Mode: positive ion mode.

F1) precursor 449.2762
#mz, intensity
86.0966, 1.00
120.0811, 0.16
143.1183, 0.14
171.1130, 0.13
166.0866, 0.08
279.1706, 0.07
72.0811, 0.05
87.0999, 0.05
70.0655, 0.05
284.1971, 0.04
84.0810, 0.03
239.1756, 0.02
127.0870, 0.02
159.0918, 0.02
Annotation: Ion C23H37N4O5+, likely [M+H]+ of C23H36N4O5; structure open. Likely class: Polypeptides. tR 2.9 min.

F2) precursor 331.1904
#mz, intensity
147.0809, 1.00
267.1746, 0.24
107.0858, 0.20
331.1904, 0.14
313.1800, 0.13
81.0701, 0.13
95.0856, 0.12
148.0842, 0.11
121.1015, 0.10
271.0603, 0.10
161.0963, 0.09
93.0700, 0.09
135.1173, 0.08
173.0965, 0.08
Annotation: Ion formula C20H27O4+; adduct and structure open. tR 3.0 min.

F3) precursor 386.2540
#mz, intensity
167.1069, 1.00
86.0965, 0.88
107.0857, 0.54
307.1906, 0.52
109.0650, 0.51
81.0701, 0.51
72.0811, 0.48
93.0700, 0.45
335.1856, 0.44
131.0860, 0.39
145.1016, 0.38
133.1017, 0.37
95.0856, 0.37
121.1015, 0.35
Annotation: Ion formula C20H36NO6+; adduct and structure open. tR 3.1 min.

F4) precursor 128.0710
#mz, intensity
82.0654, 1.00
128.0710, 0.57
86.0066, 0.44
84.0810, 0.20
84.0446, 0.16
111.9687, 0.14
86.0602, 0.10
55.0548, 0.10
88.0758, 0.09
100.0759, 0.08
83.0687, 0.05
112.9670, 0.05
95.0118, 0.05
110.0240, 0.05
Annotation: Ion formula C6H10NO2+; adduct and structure open. tR 3.3 min.
Structure candidates for C6H11NO3 [M+H-H2O]+, most likely first: Allysine, NC(CCCC=O)C(=O)O (7%); 5-oxo-norleucine, CC(=O)CCC(N)C(=O)O (4%); 4-amino-5-oxohexanoic acid, CC(=O)C(N)CCC(=O)O (4%); something else (85%)

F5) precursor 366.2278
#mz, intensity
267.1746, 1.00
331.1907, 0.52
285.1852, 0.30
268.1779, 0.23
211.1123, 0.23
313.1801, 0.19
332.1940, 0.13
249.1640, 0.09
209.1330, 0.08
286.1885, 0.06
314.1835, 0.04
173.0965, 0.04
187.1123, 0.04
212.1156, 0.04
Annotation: Main product ions: 331.1907 C20H27O4+, 285.1852 C19H25O2+, 267.1746 C19H23O+. Ion C20H32NO5+, likely [M+NH4]+ of C20H28O5; structure open. Likely class: Prenol lipids. tR 3.4 min.

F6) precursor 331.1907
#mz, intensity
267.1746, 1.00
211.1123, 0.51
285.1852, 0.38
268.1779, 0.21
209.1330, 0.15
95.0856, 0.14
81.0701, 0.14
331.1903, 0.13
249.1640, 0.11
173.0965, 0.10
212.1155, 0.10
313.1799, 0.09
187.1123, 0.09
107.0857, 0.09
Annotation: Assigned ions: 285.1852 C19H25O2+, 267.1746 C19H23O+, 211.1123 C15H15O+. Ion formula C20H27O4+; adduct and structure open. Likely class: Prenol lipids. tR 3.4 min.

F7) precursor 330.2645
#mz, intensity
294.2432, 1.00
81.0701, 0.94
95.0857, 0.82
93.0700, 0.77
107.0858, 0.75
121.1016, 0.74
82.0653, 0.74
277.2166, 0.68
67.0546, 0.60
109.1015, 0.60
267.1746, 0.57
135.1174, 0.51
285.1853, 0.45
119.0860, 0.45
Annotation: Main product ions: 294.2432 C18H32NO2+, 95.0857 C7H11+, 81.0701 C6H9+. Ion formula C18H36NO4+; adduct and structure open. tR 3.5 min.

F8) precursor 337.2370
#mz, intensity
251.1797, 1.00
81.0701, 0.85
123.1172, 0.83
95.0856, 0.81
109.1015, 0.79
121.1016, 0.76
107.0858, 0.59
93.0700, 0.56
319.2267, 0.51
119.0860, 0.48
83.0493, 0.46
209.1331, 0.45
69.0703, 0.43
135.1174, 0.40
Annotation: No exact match. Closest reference: FA 18:3;O2 ([M+H-H2O]+ 293.2111), shifted by +44.0262 (+C2H4O). That gives C20H33O4+. The link is tentative. tR 3.5 min.

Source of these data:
Organism or sample type: Mus musculus
Instrument: Q-Exactive
Material: feces
Data set: assorted dataset
Keywords: hypoxia atherosclerosis sleep apnea
